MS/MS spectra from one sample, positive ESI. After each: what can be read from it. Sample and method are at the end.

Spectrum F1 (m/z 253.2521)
Large: 57.070 [C4H9+]; 67.055 [C5H7+]; 71.086 [C5H11+]; 81.070 [C6H9+]; 83.085 [C6H11+]; 95.085 [C7H11+]; 109.101 [C8H13+]; 123.117 [C9H15+]; 141.127 [C9H17O+]; 253.252 [C17H33O+ (precursor)]
Which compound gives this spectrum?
Composition C17H33O+; not identified further. Likely class: Fatty Acyls. (p = 1.00). Retention time: 7.2 min.

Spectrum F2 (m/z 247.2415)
Large: 67.054 [C5H7+]; 81.070 [C6H9+]; 93.070 [C7H9+]; 95.085 [C7H11+]; 107.085 [C8H11+]; 121.101 [C9H13+]; 135.117 [C10H15+]; 149.133 [C11H17+ (C7H14 lost)]; 163.148 [C12H19+ (C6H12 lost)]; 247.241 [C18H31+ (precursor)]
Best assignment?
Composition C18H31+; not identified further. (p = 1.00). Retention time: 6.9 min.

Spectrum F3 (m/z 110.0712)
Small: 68.050 [C4H6N+ (CH2N2 lost)]; 69.045 [C3H5N2+ (C2H3N lost)]; 70.065 [C4H8N+ (CN2 lost)]; 77.999; 83.060 [C4H7N2+ (HCN lost)]; 87.004; 93.045 [C5H5N2+ (NH3 lost)]; 94.065
Large: 110.071 [C5H8N3+ (precursor)]
Identity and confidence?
Composition C5H8N3+; not identified further. (p = 1.00). Retention time: 11.8 min.

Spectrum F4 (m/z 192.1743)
Small: 133.064; 134.096 [C9H12N+ (C4H10 lost)]; 146.973; 148.976; 149.115; 150.102; 169.990; 174.127
Large: 148.112 [C10H14N+ (C3H8 lost)]; 192.174 [C13H22N+ (precursor)]
Annotation?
Composition C13H22N+; not identified further. (p = 1.00). Retention time: 8.5 min.

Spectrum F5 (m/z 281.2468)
Large: 57.070 [C4H9+]; 67.055 [C5H7+]; 71.086 [C5H11+]; 81.070 [C6H9+]; 83.086 [C6H11+]; 95.085 [C7H11+]; 107.085 [C8H11+]; 109.101 [C8H13+]; 123.117 [C9H15+]; 141.128 [C9H17O+]
What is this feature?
Composition C18H33O2+; not identified further. Likely class: Fatty Acyls. (p = 1.00). Retention time: 7.1 min.

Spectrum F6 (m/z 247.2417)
Large: 81.070 [C6H9+]; 93.070 [C7H9+]; 95.085 [C7H11+]; 107.085 [C8H11+]; 109.101 [C8H13+]; 121.101 [C9H13+]; 135.117 [C10H15+]; 149.133 [C11H17+ (C7H14 lost)]; 163.148 [C12H19+ (C6H12 lost)]; 247.242 [C18H31+ (precursor)]
What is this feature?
Composition C18H31+; not identified further. (p = 1.00). Retention time: 8.4 min.

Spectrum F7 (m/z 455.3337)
Small: 363.285 [C21H40NaO3+ (C3H8O3 lost)]
Large: 115.036 [C3H8NaO3+]; 455.334 [C24H48NaO6+ (precursor)]
Identity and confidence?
C24H48NaO6+; most likely C24H48O6 as [M+Na]+. No structure assigned. Likely class: Fatty Acyls. (p = 1.00). Retention time: 7.0 min.

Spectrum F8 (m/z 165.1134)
Small: 66.034 [C4H4N+ (C4H9N3 lost)]; 107.060 [C6H7N2+ (C2H6N2 lost)]; 123.092 [C7H11N2+ (CH2N2 lost)]; 125.071; 125.082 [C5H9N4+ (C3H4 lost)]; 147.092
Large: 83.060 [C4H7N2+ (C4H6N2 lost)]; 124.087 [C6H10N3+ (C2H3N lost)]; 148.087 [C8H10N3+ (NH3 lost)]; 165.113 [C8H13N4+ (precursor)]
Which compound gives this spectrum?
Composition C8H13N4+; not identified further. (p = 1.00). Retention time: 11.8 min.

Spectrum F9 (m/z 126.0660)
Small: 59.061 [C2H7N2+ (C3HNO lost)]; 83.060 [C4H7N2+ (HNCO lost)]; 85.047; 107.060
Large: 84.044 [C4H6NO+ (CH2N2 lost)]; 84.056 [C3H6N3+ (C2H2O lost)]; 126.066 [C5H8N3O+ (precursor)]
Best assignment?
C5H8N3O+; most likely C5H7N3O as [M+H]+. No structure assigned. (p = 0.93). Retention time: 11.8 min.
Structure candidates for C5H7N3O [M+H]+, most likely first: 2-amino-4-hydroxy-6-methylpyrimidine, Cc1cc(O)nc(N)n1: 0.48; something else: 0.52

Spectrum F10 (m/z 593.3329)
Small: 51.016; 72.059; 102.941; 164.887; 255.887; 302.156; 347.170 [C17H23N4O4+]; 408.398
Large: 180.102 [C10H14NO2+]; 301.154 [C17H21N2O3+]
Identity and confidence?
C33H45N4O6+; most likely C33H44N4O6 as [M+H]+. No structure assigned. Likely class: Tetrapyrroles and derivatives. (p = 0.96). Retention time: 6.6 min.
Structure candidates for C33H44N4O6 [M+H]+, most likely first: Urobilinogen, CCC1=C(C)C(Cc2[nH]c(Cc3[nH]c(CC4NC(=O)C(C)=C4CC)c(C)c3CCC(=O)O)c(CCC(=O)O)c2C)NC1=O: 0.30; something else: 0.70

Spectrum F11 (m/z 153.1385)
Small: 70.065 [C4H8N+ (C5H9N lost)]; 71.061 [C3H7N2+ (C6H10 lost)]; 95.060 [C5H7N2+ (C4H10 lost)]; 110.084; 111.067; 111.092 [C6H11N2+ (C3H6 lost)]; 112.076; 112.087; 135.091
Large: 153.138 [C9H17N2+ (precursor)]
Which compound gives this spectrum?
Composition C9H17N2+; not identified further. (p = 0.98). Retention time: 11.8 min.

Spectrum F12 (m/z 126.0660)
Small: 57.935; 59.061 [C2H7N2+ (C3HNO lost)]; 84.056 [C3H6N3+ (C2H2O lost)]; 84.081; 84.946; 85.040 [C3H5N2O+ (C2H3N lost)]; 102.956; 116.972
Large: 84.044 [C4H6NO+ (CH2N2 lost)]; 126.066 [C5H8N3O+ (precursor)]
What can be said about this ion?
C5H8N3O+; most likely C5H7N3O as [M+H]+. No structure assigned. (p = 0.98). Retention time: 9.3 min.
Structure candidates for C5H7N3O [M+H]+, most likely first: 2-amino-4-hydroxy-6-methylpyrimidine, Cc1cc(O)nc(N)n1: 0.48; something else: 0.52

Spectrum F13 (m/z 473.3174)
Small: 76.898; 344.685; 362.196; 412.503; 466.701; 473.317 [C29H46O3P+ (precursor)]
Large: 249.068 [C13H14O3P+]; 305.130 [C17H22O3P+]; 361.193 [C21H30O3P+]; 417.255 [C25H38O3P+ (C4H8 lost)]
Best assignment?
C29H46O3P+; most likely C29H45O3P as [M+H]+. No structure assigned. Likely class: Benzene and substituted derivatives. (p = 0.92). Retention time: 9.0 min.
Structure candidates for C29H45O3P [M+H]+, most likely first: CC(C)(C)c1ccc(OP(C)(=O)Oc2ccc(C(C)(C)C)cc2C(C)(C)C)c(C(C)(C)C)c1: 0.25; bis(2,4-ditert-butylphenyl) methyl phosphite, COP(Oc1ccc(C(C)(C)C)cc1C(C)(C)C)Oc1ccc(C(C)(C)C)cc1C(C)(C)C: 0.14; Cc1cc(C(C)(C)C)c(OP(O)Oc2ccc(C(C)(C)C)cc2C(C)(C)C)c(C(C)(C)C)c1: 0.11; something else: 0.50

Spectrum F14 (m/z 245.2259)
Small: 121.101 [C9H13+]
Large: 91.054 [C7H7+]; 95.085 [C7H11+]; 105.070 [C8H9+]; 119.086 [C9H11+]; 133.101 [C10H13+]; 147.117 [C11H15+ (C7H14 lost)]; 161.132 [C12H17+ (C6H12 lost)]; 175.148 [C13H19+ (C5H10 lost)]; 245.226 [C18H29+ (precursor)]
What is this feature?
Composition C18H29+; not identified further. (p = 1.00). Retention time: 7.2 min.

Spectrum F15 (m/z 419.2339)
Small: 58.899; 129.986; 136.895; 308.115; 335.317; 365.896
Large: 57.070 [C4H9+]; 251.046 [C12H12O4P+]; 307.109 [C16H20O4P+]; 363.171 [C20H28O4P+ (C4H8 lost)]
Annotation?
Composition C24H36O4P+; not identified further. Likely class: Organic phosphoric acids and derivatives. May be an in-source fragment. (p = 0.99). Retention time: 7.9 min.

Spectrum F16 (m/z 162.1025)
Small: 96.044; 119.060 [C7H7N2+ (C2H5N lost)]; 120.056 [C6H6N3+ (C3H6 lost)]; 121.076 [C7H9N2+ (C2H3N lost)]; 122.071 [C6H8N3+ (C3H4 lost)]; 134.071 [C7H8N3+ (C2H4 lost)]; 135.091 [C8H11N2+ (HCN lost)]; 145.076 [C9H9N2+ (NH3 lost)]
Large: 122.084 [C7H10N2+•]; 162.102 [C9H12N3+ (precursor)]
Annotation?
Composition C9H12N3+; not identified further. (p = 1.00). Retention time: 11.7 min.

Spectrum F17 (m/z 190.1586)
Small: 134.096 [C9H12N+ (C4H8 lost)]; 148.087; 149.023; 149.082; 172.086; 173.082; 174.114; 174.128 [C12H16N+ (CH4 lost)]
Large: 148.112 [C10H14N+ (C3H6 lost)]; 190.159 [C13H20N+ (precursor)]
Best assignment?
Composition C13H20N+; not identified further. (p = 1.00). Retention time: 8.9 min.

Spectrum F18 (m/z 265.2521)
Large: 69.070 [C5H9+]; 81.070 [C6H9+]; 83.086 [C6H11+]; 95.085 [C7H11+]; 97.101 [C7H13+]; 109.101 [C8H13+]; 121.101 [C9H13+]; 135.116 [C10H15+]; 247.242 [C18H31+ (H2O lost)]; 265.252 [C18H33O+ (precursor)]
What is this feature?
[M+H-H2O]+ of FA 18:1, C18H34O2; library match, given at the level the spectrum supports. Compound class: fatty acid. Retention time: 6.9 min.

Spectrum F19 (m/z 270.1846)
Small: 75.099; 120.962
Large: 57.034 [C3H5O+]; 214.159 [C15H20N+ (C3H4O lost)]; 270.183 [C18H24NO+ (precursor)]
Best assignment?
Composition C18H24NO+; not identified further. (p = 1.00). Retention time: 6.9 min.

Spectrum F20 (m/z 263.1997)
Small: 81.070 [C6H9+]; 147.117 [C11H15+]
Large: 93.070 [C7H9+]; 95.086 [C7H11+]; 107.085 [C8H11+]; 109.101 [C8H13+]; 121.101 [C9H13+]; 135.117 [C10H15+]; 149.132 [C11H17+]; 263.199 [C17H27O2+ (precursor)]
What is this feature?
Composition C17H27O2+; not identified further. (p = 1.00). Retention time: 6.7 min.

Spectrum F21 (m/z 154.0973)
Small: 112.050 [C4H6N3O+ (C3H6 lost)]; 113.071 [C5H9N2O+ (C2H3N lost)]; 113.964
Large: 126.066 [C5H8N3O+ (C2H4 lost)]; 154.097 [C7H12N3O+ (precursor)]
What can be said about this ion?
Composition C7H12N3O+; not identified further. (p = 1.00). Retention time: 11.7 min.

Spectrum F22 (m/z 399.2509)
Small: 59.050 [C3H7O+]
Large: 55.055 [C4H7+]; 57.070 [C4H9+]; 83.086 [C6H11+]; 98.984 [H4O4P+]; 101.096 [C6H13O+]; 143.010 [C2H8O5P+]; 199.073 [C6H16O5P+]; 299.163 [C12H28O6P+]
Best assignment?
Tri(butoxyethyl)phosphate, CCCCOCCOP(=O)(OCCOCCCC)OCCOCCCC; C18H39O7P, [M+H]+. No standard was run. Likely class: Organic phosphoric acids and derivatives. (p = 0.97). Retention time: 6.5 min.
Structure candidates for C18H39O7P [M+H]+, most likely first: Tri(butoxyethyl)phosphate, CCCCOCCOP(=O)(OCCOCCCC)OCCOCCCC: 0.97; something else: 0.03

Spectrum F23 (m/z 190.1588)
Small: 121.101 [C9H13+ (C4H7N lost)]; 148.086; 149.023; 149.082; 150.065; 172.087; 173.082; 174.127 [C12H16N+ (CH4 lost)]
Large: 148.112 [C10H14N+ (C3H6 lost)]; 190.159 [C13H20N+ (precursor)]
Annotation?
Composition C13H20N+; not identified further. (p = 1.00). Retention time: 8.3 min.

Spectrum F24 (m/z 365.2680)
Small: 156.187; 208.250; 229.152; 248.229
Large: 123.044 [C7H7O2+]; 347.259 [C22H35O3+ (H2O lost)]
What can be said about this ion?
Composition C22H37O4+; not identified further. (p = 0.97). Retention time: 6.6 min.

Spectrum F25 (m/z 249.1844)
Large: 81.070 [C6H9+]; 93.070 [C7H9+]; 95.086 [C7H11+]; 107.085 [C8H11+]; 121.101 [C9H13+]; 133.101 [C10H13+]; 135.116 [C10H15+]; 189.164 [C14H21+ (C2H4O2 lost)]; 193.121 [C12H17O2+ (C4H8 lost)]; 249.184 [C16H25O2+ (precursor)]
Identity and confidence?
Composition C16H25O2+; not identified further. (p = 1.00). Retention time: 6.7 min.

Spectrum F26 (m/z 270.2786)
Small: 57.070 [C4H9+]; 71.086 [C5H11+]; 117.836; 150.826; 228.019; 259.965
Large: 158.154 [C9H20NO+]; 270.279 [C17H36NO+ (precursor)]
What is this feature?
C17H36NO+; most likely C17H35NO as [M+H]+. No structure assigned. (p = 0.94). Retention time: 7.8 min.
Structure candidates for C17H35NO [M+H]+, most likely first: N,N-bis(2-ethylhexyl)formamide, CCCCC(CC)CN(C=O)CC(CC)CCCC: 0.28; N,N-dioctylformamide, CCCCCCCCN(C=O)CCCCCCCC: 0.06; N-octylnonanamide, CCCCCCCCNC(=O)CCCCCCCC: 0.04; something else: 0.62

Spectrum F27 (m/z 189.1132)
Small: 108.056 [C5H6N3+ (C5H7N lost)]; 147.091 [C9H11N2+ (CH2N2 lost)]; 149.071; 149.083 [C7H9N4+ (C3H4 lost)]; 162.103 [C9H12N3+ (HCN lost)]; 172.087 [C10H10N3+ (NH3 lost)]; 173.081 [C9H9N4+ (CH4 lost)]
Large: 107.060 [C6H7N2+ (C4H6N2 lost)]; 148.087 [C8H10N3+ (C2H3N lost)]; 189.114 [C10H13N4+ (precursor)]
Identity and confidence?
Composition C10H13N4+; not identified further. (p = 1.00). Retention time: 11.7 min.

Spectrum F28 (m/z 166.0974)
Small: 82.065 [C5H8N+ (C3H4N2O lost)]; 83.060 [C4H7N2+ (C4H5NO lost)]; 108.044 [C6H6NO+ (C2H6N2 lost)]; 124.051 [C5H6N3O+ (C3H6 lost)]; 125.071 [C6H9N2O+ (C2H3N lost)]; 126.066 [C5H8N3O+ (C3H4 lost)]; 142.967
Large: 124.087 [C6H10N3+ (C2H2O lost)]; 149.071 [C8H9N2O+ (NH3 lost)]; 166.097 [C8H12N3O+ (precursor)]
What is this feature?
Composition C8H12N3O+; not identified further. (p = 0.99). Retention time: 11.7 min.

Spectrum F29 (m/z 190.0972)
Small: 108.055 [C5H6N3+ (C5H6O lost)]; 149.071 [C8H9N2O+ (C2H3N lost)]; 149.082 [C9H11NO+•]; 173.081
Large: 107.060 [C6H7N2+ (C4H5NO lost)]; 125.071 [C6H9N2O+ (C4H3N lost)]; 148.087 [C8H10N3+ (C2H2O lost)]; 148.112; 172.087 [C10H10N3+ (H2O lost)]; 190.097 [C10H12N3O+ (precursor)]
What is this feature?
Composition C10H12N3O+; not identified further. (p = 1.00). Retention time: 11.8 min.

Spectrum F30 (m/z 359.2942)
Large: 81.070 [C6H9+]; 93.070 [C7H9+]; 95.085 [C7H11+]; 107.085 [C8H11+]; 109.101 [C8H13+]; 121.101 [C9H13+]; 135.117 [C10H15+]; 149.132 [C11H17+]; 163.148 [C12H19+]; 359.294 [C24H39O2+ (precursor)]
What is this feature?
Lithocholic acid, C24H40O3, [M+H-H2O]+, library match (level 2). SMILES CC(CCC(=O)O)C1CCC2C3CCC4CC(O)CCC4(C)C3CCC12C. (Steroids and steroid derivatives). Retention time: 6.6 min.

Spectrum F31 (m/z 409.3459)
Large: 95.086 [C7H11+]; 107.085 [C8H11+]; 109.101 [C8H13+]; 121.101 [C9H13+]; 177.164 [C13H21+]; 187.148 [C14H19+]; 201.163 [C15H21+]; 203.180 [C15H23+]; 215.180 [C16H23+]; 409.347 [C29H45O+ (precursor)]
Annotation?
Composition C29H45O+; not identified further. (p = 1.00). Retention time: 8.0 min.

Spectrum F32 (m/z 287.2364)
Small: 71.086 [C5H11+]; 85.101 [C6H13+]; 157.101 [C12H13+]; 171.117 [C13H15+]; 185.132 [C14H17+]; 243.210 [C18H27+ (C2H4O lost)]
Large: 105.070 [C8H9+]; 131.085 [C10H11+]; 269.225 [C20H29+ (H2O lost)]; 287.236 [C20H31O+ (precursor)]
Identity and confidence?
Composition C20H31O+; not identified further. (p = 1.00). Retention time: 7.8 min.

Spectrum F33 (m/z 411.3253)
Small: 57.070 [C4H9+]; 95.085 [C7H11+]; 109.101 [C8H13+]; 159.080 [C11H11O+]; 173.096 [C12H13O+]; 285.186; 299.201 [C20H27O2+]
Large: 107.085 [C8H11+]; 285.222 [C20H29O+]; 411.325 [C28H43O2+ (precursor)]
Identity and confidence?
Composition C28H43O2+; not identified further. (p = 0.98). Retention time: 7.0 min.

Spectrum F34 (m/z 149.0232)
Small: 65.039 [C5H5+ (C3O3 lost)]; 79.054; 81.070; 93.033 [C6H5O+ (C2O2 lost)]; 93.070; 107.085; 121.101; 122.032
Large: 121.028 [C7H5O2+ (CO lost)]; 149.023 [C8H5O3+ (precursor)]
What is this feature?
Composition C8H5O3+; not identified further. (p = 1.00). Retention time: 6.7 min.

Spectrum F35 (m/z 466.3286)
Small: 84.081 [C5H10N+]; 153.008; 189.036; 295.318; 314.988; 354.314; 466.332 [C23H49NO6P+ (precursor)]
Large: 294.315 [C20H40N+]; 312.325 [C20H42NO+]; 448.317 [C23H47NO5P+ (H2O lost)]
What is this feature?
C23H49NO6P+; most likely C23H48NO6P as [M+H]+. No structure assigned. Likely class: Glycerophospholipids. (p = 0.95). Retention time: 7.0 min.
Structure candidates for C23H48NO6P [M+H]+, most likely first: CCCCCCCCC=CCCCCCCCCNCCOP(=O)(O)OCC(O)CO (in silico): 0.09; something else: 0.91

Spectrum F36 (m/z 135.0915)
Small: 93.045 [C5H5N2+ (C3H6 lost)]; 95.060 [C5H7N2+ (C3H4 lost)]; 107.060 [C6H7N2+ (C2H4 lost)]; 108.056; 108.081 [C7H10N+ (HCN lost)]; 109.076 [C6H9N2+ (C2H2 lost)]; 110.060; 121.088
Large: 94.065 [C6H8N+ (C2H3N lost)]; 135.091 [C8H11N2+ (precursor)]
What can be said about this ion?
Composition C8H11N2+; not identified further. (p = 1.00). Retention time: 11.8 min.

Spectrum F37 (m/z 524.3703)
Small: 60.081 [C3H10N+]; 524.372 [C26H55NO7P+ (precursor)]
Large: 86.097 [C5H12N+]; 104.107 [C5H14NO+]; 184.073 [C5H15NO4P+]
Identity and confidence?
[M+H]+ of LPC 18:0, C26H54NO7P (rule-based lipid annotation). Retention time: 6.9 min.

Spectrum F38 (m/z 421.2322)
Small: 141.088 [C6H14NaO2+]; 203.045 [C6H13NaO4P+]; 354.187
Large: 146.982 [C2H5NaO4P+]; 221.055 [C6H15NaO5P+]; 321.143 [C12H27NaO6P+]; 421.232 [C18H39NaO7P+ (precursor)]
Which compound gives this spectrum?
C18H39NaO7P+; most likely C18H39O7P as [M+Na]+. No structure assigned. Likely class: Organic phosphoric acids and derivatives. (p = 1.00). Retention time: 6.5 min.
Structure candidates for C18H39O7P [M+Na]+, most likely first: Tri(butoxyethyl)phosphate, CCCCOCCOP(=O)(OCCOCCCC)OCCOCCCC: 0.17; something else: 0.83

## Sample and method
Organism: Rattus
Instrument: Q Exactive
Preparation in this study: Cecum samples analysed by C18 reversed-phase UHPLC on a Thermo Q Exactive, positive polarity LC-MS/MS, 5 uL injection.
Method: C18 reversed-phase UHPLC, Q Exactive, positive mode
Material: cecum
Study: SEED - Rat Cecum
Tags: SEED, CMI, rat, cecum
MassIVE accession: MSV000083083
